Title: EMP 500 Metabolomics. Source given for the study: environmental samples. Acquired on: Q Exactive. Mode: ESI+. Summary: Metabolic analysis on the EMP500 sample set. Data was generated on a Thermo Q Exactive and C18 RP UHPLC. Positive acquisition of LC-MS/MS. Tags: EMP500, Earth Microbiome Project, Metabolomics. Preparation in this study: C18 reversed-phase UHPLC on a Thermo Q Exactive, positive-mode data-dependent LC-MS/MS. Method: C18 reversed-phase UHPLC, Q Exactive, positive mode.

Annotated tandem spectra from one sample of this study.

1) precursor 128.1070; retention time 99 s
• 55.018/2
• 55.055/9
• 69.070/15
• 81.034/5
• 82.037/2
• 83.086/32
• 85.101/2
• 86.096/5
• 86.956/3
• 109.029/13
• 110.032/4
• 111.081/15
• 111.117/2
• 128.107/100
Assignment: The ion is C7H14NO+.
Assigned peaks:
128.107 C7H14NO+ precursor
111.081 C7H11O+ (loss of NH3)
86.096 C5H12N+ (loss of C2H2O)
85.101 C6H13+ (loss of HNCO)
83.086 C6H11+ (loss of CH3NO)
69.070 C5H9+ (loss of C2H5NO)
55.055 C4H7+ (loss of C3H7NO)
55.018 C3H3O+ (loss of C4H11N)

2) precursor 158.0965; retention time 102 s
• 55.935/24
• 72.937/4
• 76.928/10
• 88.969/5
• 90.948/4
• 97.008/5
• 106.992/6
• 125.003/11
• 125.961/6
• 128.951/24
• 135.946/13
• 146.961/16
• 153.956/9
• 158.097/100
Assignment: Unassigned.

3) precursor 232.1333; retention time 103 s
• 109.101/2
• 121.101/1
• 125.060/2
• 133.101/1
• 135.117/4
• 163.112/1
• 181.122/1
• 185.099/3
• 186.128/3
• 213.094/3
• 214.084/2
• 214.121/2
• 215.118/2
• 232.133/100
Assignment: The ion is C14H18NO2+.
Assigned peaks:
232.133 C14H18NO2+ precursor
186.128 C13H16N+ (loss of CH2O2)
163.112 C11H15O+ (loss of C3H3NO)
135.117 C10H15+ (loss of C4H3NO2)
133.101 C10H13+ (loss of C4H5NO2)
125.060 C7H9O2+
121.101 C9H13+
109.101 C8H13+

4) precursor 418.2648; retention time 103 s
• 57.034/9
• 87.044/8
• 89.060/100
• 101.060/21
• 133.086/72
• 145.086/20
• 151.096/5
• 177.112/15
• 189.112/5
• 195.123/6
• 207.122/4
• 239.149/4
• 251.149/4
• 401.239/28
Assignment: Likely formula C17H36O10 ([M+NH4]+, ion C17H40NO10+).
Possible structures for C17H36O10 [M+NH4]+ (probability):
OCCOCCOCCOCCOCCOCC(O)COCCOCCO (in silico), p=8%
OCCOCCOCCOCCOCC(O)COCCOCCOCCO (in silico), p=7%
other, p=85%
Assigned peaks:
401.239 C17H37O10+ (loss of NH3)
239.149 C10H23O6+
207.122 C9H19O5+
195.123 C8H19O5+
189.112 C9H17O4+
177.112 C8H17O4+
151.096 C6H15O4+
145.086 C7H13O3+
133.086 C6H13O3+
101.060 C5H9O2+
89.060 C4H9O2+
87.044 C4H7O2+
57.034 C3H5O+

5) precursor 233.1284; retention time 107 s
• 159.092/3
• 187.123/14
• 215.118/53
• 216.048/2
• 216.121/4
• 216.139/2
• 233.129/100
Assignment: The ion is C13H17N2O2+.
Assigned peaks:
233.129 C13H17N2O2+ precursor
215.118 C13H15N2O+ (loss of H2O)
187.123 C12H15N2+ (loss of CH2O2)
159.092 C10H11N2+ (loss of C3H6O2)

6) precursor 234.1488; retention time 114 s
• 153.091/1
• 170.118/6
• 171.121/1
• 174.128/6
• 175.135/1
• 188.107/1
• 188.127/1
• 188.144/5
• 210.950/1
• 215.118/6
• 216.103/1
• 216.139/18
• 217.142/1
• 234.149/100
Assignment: The ion is C14H20NO2+.
Assigned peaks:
234.149 C14H20NO2+ precursor
216.139 C14H18NO+ (loss of H2O)
188.144 C13H18N+ (loss of CH2O2)
188.107 C12H14NO+ (loss of C2H6O)
174.128 C12H16N+ (loss of C2H4O2)
170.118 C9H16NO2+ (loss of C5H4)
153.091 C9H13O2+ (loss of C5H7N)

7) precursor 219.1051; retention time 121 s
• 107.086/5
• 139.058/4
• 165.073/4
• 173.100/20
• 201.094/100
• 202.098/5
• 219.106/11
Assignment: Likely formula C10H18O3S ([M+H]+, ion C10H19O3S+).
Assigned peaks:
219.106 C10H19O3S+ precursor
201.094 C10H17O2S+ (loss of H2O)
173.100 C9H17OS+ (loss of CH2O2)
139.058 C8H11S+ (loss of C2H8O3)
107.086 C8H11+

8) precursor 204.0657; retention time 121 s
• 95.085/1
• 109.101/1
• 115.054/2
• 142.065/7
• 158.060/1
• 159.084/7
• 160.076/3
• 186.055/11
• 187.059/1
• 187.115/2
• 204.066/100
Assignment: Likely formula C11H9NO3 ([M+H]+, ion C11H10NO3+).
Assigned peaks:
204.066 C11H10NO3+ precursor
186.055 C11H8NO2+ (loss of H2O)
160.076 C10H10NO+ (loss of CO2)
158.060 C10H8NO+ (loss of CH2O2)
142.065 C10H8N+ (loss of CH2O3)
115.054 C9H7+ (loss of C2H3NO3)

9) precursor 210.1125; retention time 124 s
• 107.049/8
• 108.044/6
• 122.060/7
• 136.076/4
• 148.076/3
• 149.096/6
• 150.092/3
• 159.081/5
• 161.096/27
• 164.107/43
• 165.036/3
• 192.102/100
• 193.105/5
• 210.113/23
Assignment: Likely formula C11H15NO3 ([M+H]+, ion C11H16NO3+).
Assigned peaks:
210.113 C11H16NO3+ precursor
192.102 C11H14NO2+ (loss of H2O)
164.107 C10H14NO+ (loss of CH2O2)
149.096 C10H13O+ (loss of CH3NO2)
136.076 C8H10NO+ (loss of C3H6O2)
122.060 C7H8NO+ (loss of C4H8O2)
108.044 C6H6NO+
107.049 C7H7O+

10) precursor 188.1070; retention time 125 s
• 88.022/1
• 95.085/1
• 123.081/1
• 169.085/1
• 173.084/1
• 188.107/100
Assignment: The ion is C12H14NO+.
Assigned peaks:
188.107 C12H14NO+ precursor
173.084 C11H11NO+•
123.081 C8H11O+ (loss of C4H3N)
95.085 C7H11+ (loss of C5H3NO)

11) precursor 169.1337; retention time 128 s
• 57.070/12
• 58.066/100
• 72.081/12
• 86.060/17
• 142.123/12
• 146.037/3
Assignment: Likely formula C9H16N2O ([M+H]+, ion C9H17N2O+).
Assigned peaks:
142.123 C8H16NO+ (loss of HCN)
86.060 C4H8NO+ (loss of C5H9N)
72.081 C4H10N+ (loss of C5H7NO)
58.066 C3H8N+
57.070 C4H9+

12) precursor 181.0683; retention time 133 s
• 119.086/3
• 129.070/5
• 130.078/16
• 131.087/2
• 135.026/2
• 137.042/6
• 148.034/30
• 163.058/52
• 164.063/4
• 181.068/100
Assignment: The ion is C10H13OS+.
Assigned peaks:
181.068 C10H13OS+ precursor
163.058 C10H11S+ (loss of H2O)
148.034 C9H8S+•
137.042 C8H9S+ (loss of C2H4O)
130.078 C10H10+•
129.070 C10H9+ (loss of H4OS)
119.086 C9H11+ (loss of CH2OS)

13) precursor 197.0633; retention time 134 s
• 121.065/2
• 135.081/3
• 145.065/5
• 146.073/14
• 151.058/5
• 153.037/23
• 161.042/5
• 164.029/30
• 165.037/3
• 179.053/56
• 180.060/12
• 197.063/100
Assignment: The ion is C10H13O2S+.
Assigned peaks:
197.063 C10H13O2S+ precursor
180.060 C10H12OS+•
179.053 C10H11OS+ (loss of H2O)
165.037 C9H9OS+ (loss of CH4O)
164.029 C9H8OS+•
161.042 C10H9S+ (loss of 2 H2O)
153.037 C8H9OS+ (loss of C2H4O)
151.058 C9H11S+ (loss of CH2O2)
146.073 C10H10O+•
145.065 C10H9O+ (loss of H4OS)
135.081 C9H11O+ (loss of CH2OS)

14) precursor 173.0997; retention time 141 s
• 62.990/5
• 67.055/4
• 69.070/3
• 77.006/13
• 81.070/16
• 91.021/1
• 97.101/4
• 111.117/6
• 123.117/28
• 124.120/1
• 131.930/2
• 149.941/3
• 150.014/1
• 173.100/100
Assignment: The ion is C9H17OS+.
Assigned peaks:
173.100 C9H17OS+ precursor
123.117 C9H15+ (loss of H2OS)
111.117 C8H15+ (loss of CH2OS)
97.101 C7H13+ (loss of C2H4OS)
91.021 C3H7OS+ (loss of C6H10)
81.070 C6H9+ (loss of C3H8OS)
77.006 C2H5OS+ (loss of C7H12)
69.070 C5H9+
67.055 C5H7+
62.990 CH3OS+

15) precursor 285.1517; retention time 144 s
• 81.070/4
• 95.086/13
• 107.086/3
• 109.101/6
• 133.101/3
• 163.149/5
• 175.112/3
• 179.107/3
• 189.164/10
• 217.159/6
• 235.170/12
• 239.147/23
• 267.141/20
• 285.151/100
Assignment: Tentative composition C15H25O3S+.
Assigned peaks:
285.151 C15H25O3S+ precursor
267.141 C15H23O2S+ (loss of H2O)
239.147 C14H23OS+ (loss of CH2O2)
235.170 C15H23O2+ (loss of H2OS)
217.159 C15H21O+ (loss of H4O2S)
189.164 C14H21+ (loss of CH4O3S)
179.107 C11H15O2+
175.112 C12H15O+
163.149 C12H19+
133.101 C10H13+
109.101 C8H13+
107.086 C8H11+
95.086 C7H11+
81.070 C6H9+

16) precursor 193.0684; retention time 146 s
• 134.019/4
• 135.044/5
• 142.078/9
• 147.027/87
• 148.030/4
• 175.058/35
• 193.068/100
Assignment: The ion is C11H13OS+.
Assigned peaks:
193.068 C11H13OS+ precursor
175.058 C11H11S+ (loss of H2O)
147.027 C9H7S+ (loss of C2H6O)
142.078 C11H10+•

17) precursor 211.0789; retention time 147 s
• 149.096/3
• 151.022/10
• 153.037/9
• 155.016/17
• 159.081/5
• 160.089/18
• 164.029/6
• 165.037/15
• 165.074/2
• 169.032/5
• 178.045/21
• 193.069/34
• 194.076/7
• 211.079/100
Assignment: The ion is C11H15O2S+.
Assigned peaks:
211.079 C11H15O2S+ precursor
194.076 C11H14OS+•
193.069 C11H13OS+ (loss of H2O)
178.045 C10H10OS+•
169.032 C8H9O2S+ (loss of C3H6)
165.074 C10H13S+ (loss of CH2O2)
165.037 C9H9OS+ (loss of C2H6O)
164.029 C9H8OS+•
160.089 C11H12O+•
159.081 C11H11O+ (loss of H4OS)
155.016 C7H7O2S+ (loss of C4H8)
153.037 C8H9OS+ (loss of C3H6O)
151.022 C8H7OS+ (loss of C3H8O)
149.096 C10H13O+ (loss of CH2OS)

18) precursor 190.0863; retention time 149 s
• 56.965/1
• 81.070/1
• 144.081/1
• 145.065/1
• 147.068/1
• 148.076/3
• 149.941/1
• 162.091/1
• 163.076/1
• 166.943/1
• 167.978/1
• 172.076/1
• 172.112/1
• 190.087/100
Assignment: The ion is C11H12NO2+.
Assigned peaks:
190.087 C11H12NO2+ precursor
172.076 C11H10NO+ (loss of H2O)
163.076 C10H11O2+ (loss of HCN)
162.091 C10H12NO+ (loss of CO)
148.076 C9H10NO+ (loss of C2H2O)
147.068 C9H9NO+•
145.065 C10H9O+ (loss of CH3NO)
144.081 C10H10N+ (loss of CH2O2)
81.070 C6H9+

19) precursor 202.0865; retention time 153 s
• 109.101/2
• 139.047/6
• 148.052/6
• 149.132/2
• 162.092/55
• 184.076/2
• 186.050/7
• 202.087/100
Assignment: Tentative composition C12H12NO2+.
Assigned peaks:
202.087 C12H12NO2+ precursor
148.052 C9H8O2+•

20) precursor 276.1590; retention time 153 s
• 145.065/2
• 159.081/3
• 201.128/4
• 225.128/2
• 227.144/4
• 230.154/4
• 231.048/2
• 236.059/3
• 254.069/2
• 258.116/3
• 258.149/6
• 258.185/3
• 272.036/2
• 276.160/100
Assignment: The ion is C16H22NO3+.
Assigned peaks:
276.160 C16H22NO3+ precursor
258.149 C16H20NO2+ (loss of H2O)
230.154 C15H20NO+ (loss of CH2O2)
201.128 C14H17O+ (loss of C2H5NO2)
159.081 C11H11O+
145.065 C10H9O+

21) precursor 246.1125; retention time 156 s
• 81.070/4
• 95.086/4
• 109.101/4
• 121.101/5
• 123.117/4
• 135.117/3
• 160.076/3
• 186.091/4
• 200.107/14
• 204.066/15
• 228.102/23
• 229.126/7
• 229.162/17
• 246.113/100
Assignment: The ion is C14H16NO3+.
Assigned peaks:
246.113 C14H16NO3+ precursor
228.102 C14H14NO2+ (loss of H2O)
204.066 C11H10NO3+ (loss of C3H6)
200.107 C13H14NO+ (loss of CH2O2)
186.091 C12H12NO+ (loss of C2H4O2)
160.076 C10H10NO+ (loss of C4H6O2)
121.101 C9H13+
109.101 C8H13+
95.086 C7H11+
81.070 C6H9+

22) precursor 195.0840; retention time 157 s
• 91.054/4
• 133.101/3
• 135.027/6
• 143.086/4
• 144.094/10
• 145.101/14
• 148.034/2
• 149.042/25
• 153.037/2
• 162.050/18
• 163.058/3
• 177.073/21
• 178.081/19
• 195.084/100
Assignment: The ion is C11H15OS+.
Assigned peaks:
195.084 C11H15OS+ precursor
178.081 C11H14S+•
177.073 C11H13S+ (loss of H2O)
163.058 C10H11S+ (loss of CH4O)
162.050 C10H10S+•
153.037 C8H9OS+ (loss of C3H6)
149.042 C9H9S+ (loss of C2H6O)
145.101 C11H13+ (loss of H2OS)
144.094 C11H12+•
143.086 C11H11+ (loss of H4OS)
135.027 C8H7S+ (loss of C3H8O)
133.101 C10H13+ (loss of CH2OS)
91.054 C7H7+

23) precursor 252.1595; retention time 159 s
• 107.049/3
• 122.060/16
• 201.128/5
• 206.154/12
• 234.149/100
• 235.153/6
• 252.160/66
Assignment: Likely formula C14H21NO3 ([M+H]+, ion C14H22NO3+).
Assigned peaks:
252.160 C14H22NO3+ precursor
234.149 C14H20NO2+ (loss of H2O)
206.154 C13H20NO+ (loss of CH2O2)
122.060 C7H8NO+

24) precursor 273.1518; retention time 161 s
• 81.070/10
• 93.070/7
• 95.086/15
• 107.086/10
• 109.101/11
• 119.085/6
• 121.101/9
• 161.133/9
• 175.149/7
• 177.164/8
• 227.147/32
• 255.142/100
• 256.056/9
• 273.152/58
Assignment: The ion is C14H25O3S+.
Assigned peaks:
273.152 C14H25O3S+ precursor
255.142 C14H23O2S+ (loss of H2O)
227.147 C13H23OS+ (loss of CH2O2)
177.164 C13H21+ (loss of CH4O3S)
175.149 C13H19+ (loss of CH6O3S)
161.133 C12H17+
121.101 C9H13+
119.085 C9H11+
109.101 C8H13+
107.086 C8H11+
95.086 C7H11+
93.070 C7H9+
81.070 C6H9+

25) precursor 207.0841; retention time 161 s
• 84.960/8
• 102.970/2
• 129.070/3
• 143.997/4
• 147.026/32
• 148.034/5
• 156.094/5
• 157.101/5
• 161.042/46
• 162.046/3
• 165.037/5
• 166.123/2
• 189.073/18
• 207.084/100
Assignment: The ion is C12H15OS+.
Assigned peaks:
207.084 C12H15OS+ precursor
189.073 C12H13S+ (loss of H2O)
165.037 C9H9OS+ (loss of C3H6)
161.042 C10H9S+ (loss of C2H6O)
157.101 C12H13+ (loss of H2OS)
156.094 C12H12+•
148.034 C9H8S+•
147.026 C9H7S+ (loss of C3H8O)
129.070 C10H9+ (loss of C2H6OS)

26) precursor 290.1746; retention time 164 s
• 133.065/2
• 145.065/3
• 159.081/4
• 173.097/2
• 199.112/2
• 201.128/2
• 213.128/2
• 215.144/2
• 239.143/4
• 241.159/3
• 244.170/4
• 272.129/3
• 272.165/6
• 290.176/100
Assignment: The ion is C17H24NO3+.
Assigned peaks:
290.176 C17H24NO3+ precursor
272.165 C17H22NO2+ (loss of H2O)
244.170 C16H22NO+ (loss of CH2O2)
215.144 C15H19O+ (loss of C2H5NO2)
213.128 C15H17O+ (loss of C2H7NO2)
201.128 C14H17O+ (loss of C3H7NO2)
199.112 C14H15O+ (loss of C3H9NO2)
173.097 C12H13O+
159.081 C11H11O+
145.065 C10H9O+
133.065 C9H9O+

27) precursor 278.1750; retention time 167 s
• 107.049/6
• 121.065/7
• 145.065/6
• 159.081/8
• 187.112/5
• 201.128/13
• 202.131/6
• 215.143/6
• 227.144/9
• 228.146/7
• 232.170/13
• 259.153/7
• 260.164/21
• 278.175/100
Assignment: The ion is C16H24NO3+.
Assigned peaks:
278.175 C16H24NO3+ precursor
260.164 C16H22NO2+ (loss of H2O)
232.170 C15H22NO+ (loss of CH2O2)
215.143 C15H19O+ (loss of CH5NO2)
201.128 C14H17O+ (loss of C2H7NO2)
187.112 C13H15O+ (loss of C3H9NO2)
159.081 C11H11O+
145.065 C10H9O+
121.065 C8H9O+
107.049 C7H7O+

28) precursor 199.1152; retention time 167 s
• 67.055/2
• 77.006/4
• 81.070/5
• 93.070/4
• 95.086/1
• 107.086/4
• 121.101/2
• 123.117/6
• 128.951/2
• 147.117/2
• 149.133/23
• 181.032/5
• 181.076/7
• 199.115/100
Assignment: The ion is C11H19OS+.
Assigned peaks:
199.115 C11H19OS+ precursor
149.133 C11H17+ (loss of H2OS)
147.117 C11H15+ (loss of H4OS)
123.117 C9H15+ (loss of C2H4OS)
121.101 C9H13+ (loss of C2H6OS)
107.086 C8H11+ (loss of C3H8OS)
95.086 C7H11+
93.070 C7H9+
81.070 C6H9+
77.006 C2H5OS+
67.055 C5H7+

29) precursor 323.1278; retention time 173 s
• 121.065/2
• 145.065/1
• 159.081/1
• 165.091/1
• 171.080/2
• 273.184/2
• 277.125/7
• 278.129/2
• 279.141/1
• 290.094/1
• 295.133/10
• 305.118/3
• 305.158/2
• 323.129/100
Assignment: The ion is C20H19O4+.
Assigned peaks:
323.129 C20H19O4+ precursor
305.118 C20H17O3+ (loss of H2O)
295.133 C19H19O3+ (loss of CO)
290.094 C19H14O3+•
171.080 C12H11O+
165.091 C10H13O2+
159.081 C11H11O+
145.065 C10H9O+
121.065 C8H9O+

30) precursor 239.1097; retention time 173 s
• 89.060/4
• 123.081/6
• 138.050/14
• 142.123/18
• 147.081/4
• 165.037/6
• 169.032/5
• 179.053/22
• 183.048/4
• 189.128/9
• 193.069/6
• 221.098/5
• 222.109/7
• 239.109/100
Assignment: The ion is C13H19O2S+. This ion alone may not settle the call.
Assigned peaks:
239.109 C13H19O2S+ precursor
222.109 C13H18OS+•
193.069 C11H13OS+ (loss of C2H6O)
189.128 C13H17O+ (loss of H2OS)
183.048 C9H11O2S+ (loss of C4H8)
179.053 C10H11OS+ (loss of C3H8O)
169.032 C8H9O2S+ (loss of C5H10)
165.037 C9H9OS+ (loss of C4H10O)
147.081 C10H11O+ (loss of C3H8OS)
138.050 C8H10S+•
123.081 C8H11O+

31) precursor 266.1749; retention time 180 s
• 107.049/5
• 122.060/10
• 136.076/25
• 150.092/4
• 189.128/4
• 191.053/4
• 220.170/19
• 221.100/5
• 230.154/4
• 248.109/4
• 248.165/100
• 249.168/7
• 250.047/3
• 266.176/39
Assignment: The ion is C15H24NO3+.
Assigned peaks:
266.176 C15H24NO3+ precursor
248.165 C15H22NO2+ (loss of H2O)
230.154 C15H20NO+ (loss of 2 H2O)
220.170 C14H22NO+ (loss of CH2O2)
136.076 C8H10NO+
122.060 C7H8NO+
107.049 C7H7O+

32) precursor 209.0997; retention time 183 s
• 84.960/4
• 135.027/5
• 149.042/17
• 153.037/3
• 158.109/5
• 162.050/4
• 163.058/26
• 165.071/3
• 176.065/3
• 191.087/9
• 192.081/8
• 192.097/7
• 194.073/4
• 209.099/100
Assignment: The ion is C12H17OS+.
Assigned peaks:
209.099 C12H17OS+ precursor
192.097 C12H16S+•
176.065 C11H12S+•
163.058 C10H11S+ (loss of C2H6O)
162.050 C10H10S+•
158.109 C12H14+•
153.037 C8H9OS+ (loss of C4H8)
149.042 C9H9S+ (loss of C3H8O)
135.027 C8H7S+ (loss of C4H10O)

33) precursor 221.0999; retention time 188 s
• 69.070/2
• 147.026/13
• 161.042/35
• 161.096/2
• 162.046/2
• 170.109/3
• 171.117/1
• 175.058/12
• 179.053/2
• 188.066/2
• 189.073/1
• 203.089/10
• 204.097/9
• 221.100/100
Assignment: The ion is C13H17OS+.
Assigned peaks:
221.100 C13H17OS+ precursor
204.097 C13H16S+•
203.089 C13H15S+ (loss of H2O)
189.073 C12H13S+ (loss of CH4O)
179.053 C10H11OS+ (loss of C3H6)
175.058 C11H11S+ (loss of C2H6O)
171.117 C13H15+ (loss of H2OS)
161.096 C11H13O+ (loss of C2H4S)
161.042 C10H9S+ (loss of C3H8O)
147.026 C9H7S+ (loss of C4H10O)
69.070 C5H9+
